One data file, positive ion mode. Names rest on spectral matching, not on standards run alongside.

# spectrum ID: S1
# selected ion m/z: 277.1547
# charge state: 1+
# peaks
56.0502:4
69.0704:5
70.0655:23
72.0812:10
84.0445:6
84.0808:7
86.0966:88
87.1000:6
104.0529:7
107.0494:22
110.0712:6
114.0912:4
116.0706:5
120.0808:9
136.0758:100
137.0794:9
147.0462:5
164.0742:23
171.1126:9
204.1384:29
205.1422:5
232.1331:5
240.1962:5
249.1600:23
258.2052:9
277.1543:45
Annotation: [M+H]+ of C15H20N2O3. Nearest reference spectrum Cyclo(Tyr-Leu), CC(C)CC1NC(=O)C(Cc2ccc(O)cc2)NC1=O; the fit is partial, so an isomer is as likely. (Carboxylic acids and derivatives). Eluted at 133 s.

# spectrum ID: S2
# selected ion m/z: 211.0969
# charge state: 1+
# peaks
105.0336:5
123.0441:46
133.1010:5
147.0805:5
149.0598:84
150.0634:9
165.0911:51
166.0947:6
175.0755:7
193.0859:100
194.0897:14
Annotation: C11H15O4+; most likely C11H14O4 as [M+H]+. No structure assigned. Confidence 0.99. Eluted at 142 s.
Possible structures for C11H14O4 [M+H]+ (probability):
- 42% O=C(O)CCCCc1cc(O)cc(O)c1
- 8% 5-34DiHydroxyPhenylValeric acid, O=C(O)CCCCc1ccc(O)c(O)c1
- 50% other

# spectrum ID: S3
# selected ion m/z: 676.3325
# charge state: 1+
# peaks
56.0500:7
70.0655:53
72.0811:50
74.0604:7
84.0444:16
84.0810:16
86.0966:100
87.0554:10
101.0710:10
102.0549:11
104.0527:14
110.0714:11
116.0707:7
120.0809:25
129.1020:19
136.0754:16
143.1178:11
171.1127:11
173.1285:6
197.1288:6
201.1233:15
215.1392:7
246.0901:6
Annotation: Ion formula C28H50N7O10S+; adduct and structure open. Class: Carboxylic acids and derivatives. Confidence 0.92. Eluted at 143 s.

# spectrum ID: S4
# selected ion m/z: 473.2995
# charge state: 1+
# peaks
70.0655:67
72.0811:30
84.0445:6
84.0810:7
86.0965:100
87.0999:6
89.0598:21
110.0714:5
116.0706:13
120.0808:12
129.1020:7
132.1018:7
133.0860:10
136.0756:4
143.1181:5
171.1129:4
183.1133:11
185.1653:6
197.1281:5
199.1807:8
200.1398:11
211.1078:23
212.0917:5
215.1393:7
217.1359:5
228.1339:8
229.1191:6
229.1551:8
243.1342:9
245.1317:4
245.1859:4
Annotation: C22H41N4O7+; most likely C22H40N4O7 as [M+H]+. No structure assigned. Confidence 0.94. Eluted at 158 s.

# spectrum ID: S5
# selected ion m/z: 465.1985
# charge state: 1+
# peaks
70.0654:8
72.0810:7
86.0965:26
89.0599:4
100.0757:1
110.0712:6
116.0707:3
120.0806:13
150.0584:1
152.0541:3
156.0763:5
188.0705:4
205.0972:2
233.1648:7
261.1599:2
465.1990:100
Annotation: C24H30N2NaO6+; most likely C24H30N2O6 as [M+Na]+. No structure assigned. Class: Cinnamic acids and derivatives. Another ion of the same compound would help confirm this. Confidence 0.91. Eluted at 182 s.

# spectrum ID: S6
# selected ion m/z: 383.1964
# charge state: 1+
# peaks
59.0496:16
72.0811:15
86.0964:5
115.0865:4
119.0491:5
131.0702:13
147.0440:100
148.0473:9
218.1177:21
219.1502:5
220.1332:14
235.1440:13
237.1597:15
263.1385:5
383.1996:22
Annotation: C22H27N2O4+; most likely C22H26N2O4 as [M+H]+. No structure assigned. Class: Cinnamic acids and derivatives. Confidence 0.93. Eluted at 187 s.
Possible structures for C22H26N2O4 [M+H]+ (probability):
- 14% O=C(C=Cc1ccc(O)cc1)NCCCCNC(=O)CCc1ccc(O)cc1 (in silico)
- 86% other

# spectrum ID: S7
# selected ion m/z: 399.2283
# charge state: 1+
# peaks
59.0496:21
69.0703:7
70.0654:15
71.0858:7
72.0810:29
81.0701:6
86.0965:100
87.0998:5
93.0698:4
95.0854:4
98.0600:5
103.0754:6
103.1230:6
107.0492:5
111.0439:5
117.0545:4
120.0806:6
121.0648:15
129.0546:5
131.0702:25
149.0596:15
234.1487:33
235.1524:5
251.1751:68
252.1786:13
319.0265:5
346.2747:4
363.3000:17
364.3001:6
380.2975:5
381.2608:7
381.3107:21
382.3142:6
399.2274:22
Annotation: C23H31N2O4+; most likely C23H30N2O4 as [M+H]+. No structure assigned. Class: Phenols. Confidence 0.92. Eluted at 191 s.

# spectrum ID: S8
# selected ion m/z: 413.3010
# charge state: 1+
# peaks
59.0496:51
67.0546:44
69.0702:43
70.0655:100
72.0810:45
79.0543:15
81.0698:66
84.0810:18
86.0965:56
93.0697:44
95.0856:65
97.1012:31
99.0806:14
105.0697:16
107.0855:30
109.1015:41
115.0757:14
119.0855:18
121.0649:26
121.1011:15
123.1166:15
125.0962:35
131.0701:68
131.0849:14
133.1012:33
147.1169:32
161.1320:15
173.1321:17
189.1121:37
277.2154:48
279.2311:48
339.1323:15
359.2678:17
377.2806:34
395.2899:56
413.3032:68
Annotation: Level 4: C22H40N2O5 | [M+H]+. Eluted at 212 s.

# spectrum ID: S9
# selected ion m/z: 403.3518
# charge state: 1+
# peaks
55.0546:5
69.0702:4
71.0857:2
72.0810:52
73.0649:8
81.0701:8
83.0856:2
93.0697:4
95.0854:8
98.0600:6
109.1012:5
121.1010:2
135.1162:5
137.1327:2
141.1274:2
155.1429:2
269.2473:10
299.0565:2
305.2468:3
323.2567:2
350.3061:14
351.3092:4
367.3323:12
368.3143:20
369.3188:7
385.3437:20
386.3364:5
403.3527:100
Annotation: C22H47N2O4+; most likely C22H46N2O4 as [M+H]+. No structure assigned. Class: Fatty Acyls. Confidence 0.81. Eluted at 231 s.

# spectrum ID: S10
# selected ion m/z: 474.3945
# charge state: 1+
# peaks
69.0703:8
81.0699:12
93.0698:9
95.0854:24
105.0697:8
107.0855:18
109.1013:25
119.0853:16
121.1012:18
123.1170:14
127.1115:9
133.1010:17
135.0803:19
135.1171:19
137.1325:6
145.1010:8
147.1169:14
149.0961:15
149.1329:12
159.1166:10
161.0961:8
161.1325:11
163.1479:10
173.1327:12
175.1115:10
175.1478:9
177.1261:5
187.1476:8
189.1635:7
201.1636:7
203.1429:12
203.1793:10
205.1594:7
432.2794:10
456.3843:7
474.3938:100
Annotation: Ion formula C30H52NO3+; adduct and structure open. Confidence 1.00. Eluted at 247 s.

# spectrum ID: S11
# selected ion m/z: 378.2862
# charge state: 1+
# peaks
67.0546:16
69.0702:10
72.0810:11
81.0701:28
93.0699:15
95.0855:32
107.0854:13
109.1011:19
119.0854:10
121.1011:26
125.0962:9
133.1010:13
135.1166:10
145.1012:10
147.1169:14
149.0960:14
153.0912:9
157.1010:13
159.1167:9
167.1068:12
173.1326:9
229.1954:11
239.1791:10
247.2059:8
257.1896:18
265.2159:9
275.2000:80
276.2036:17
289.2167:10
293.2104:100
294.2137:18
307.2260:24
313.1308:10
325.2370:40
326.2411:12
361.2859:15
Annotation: C19H40NO6+; most likely C19H36O6 as [M+NH4]+. No structure assigned. Class: Fatty Acyls. Confidence 0.98. Eluted at 258 s.

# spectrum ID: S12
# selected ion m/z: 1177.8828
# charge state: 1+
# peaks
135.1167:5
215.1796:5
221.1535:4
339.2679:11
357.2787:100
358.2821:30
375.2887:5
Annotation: Unknown. Eluted at 298 s.

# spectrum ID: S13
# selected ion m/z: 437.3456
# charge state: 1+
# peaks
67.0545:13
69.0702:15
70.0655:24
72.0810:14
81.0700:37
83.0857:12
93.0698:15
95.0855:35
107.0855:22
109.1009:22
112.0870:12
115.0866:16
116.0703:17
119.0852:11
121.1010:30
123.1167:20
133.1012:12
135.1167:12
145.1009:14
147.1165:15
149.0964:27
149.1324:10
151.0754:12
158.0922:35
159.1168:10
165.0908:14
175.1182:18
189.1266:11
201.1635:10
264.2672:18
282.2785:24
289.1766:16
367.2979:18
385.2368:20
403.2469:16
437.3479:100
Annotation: Level 3: C24H44N4O3 | [M+H]+ | FA 18:2 amide of arginine or isomer. The chain is known only by its carbons and double bonds. Compound class: N-acyl amide. Eluted at 299 s.

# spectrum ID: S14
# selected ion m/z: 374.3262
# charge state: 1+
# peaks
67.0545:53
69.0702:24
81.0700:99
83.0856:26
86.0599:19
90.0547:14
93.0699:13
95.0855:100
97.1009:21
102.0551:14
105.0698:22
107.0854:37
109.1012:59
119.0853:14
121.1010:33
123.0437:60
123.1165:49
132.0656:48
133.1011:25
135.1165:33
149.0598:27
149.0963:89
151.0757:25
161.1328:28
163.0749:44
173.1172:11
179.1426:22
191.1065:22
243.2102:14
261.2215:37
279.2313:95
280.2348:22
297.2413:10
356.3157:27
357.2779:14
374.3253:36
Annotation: Best ion formula, uncertain: C21H44NO4+. Confidence 0.69. Eluted at 308 s.

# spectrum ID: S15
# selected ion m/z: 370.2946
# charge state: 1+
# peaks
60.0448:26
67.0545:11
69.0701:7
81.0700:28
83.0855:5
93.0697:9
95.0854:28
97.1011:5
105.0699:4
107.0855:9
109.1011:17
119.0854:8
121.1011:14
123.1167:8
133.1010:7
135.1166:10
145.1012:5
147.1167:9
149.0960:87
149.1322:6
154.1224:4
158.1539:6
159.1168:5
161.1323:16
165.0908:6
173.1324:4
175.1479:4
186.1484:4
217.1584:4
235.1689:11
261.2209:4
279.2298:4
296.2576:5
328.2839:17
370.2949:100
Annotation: Ion formula C21H40NO4+; adduct and structure open. Confidence 0.93. Eluted at 310 s.

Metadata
Organism: Mus musculus
Acquired on: Q Exactive
Strain: C57BL/6N
Method: C18 UHPLC, Q Exactive, positive mode
Material: feces
Project: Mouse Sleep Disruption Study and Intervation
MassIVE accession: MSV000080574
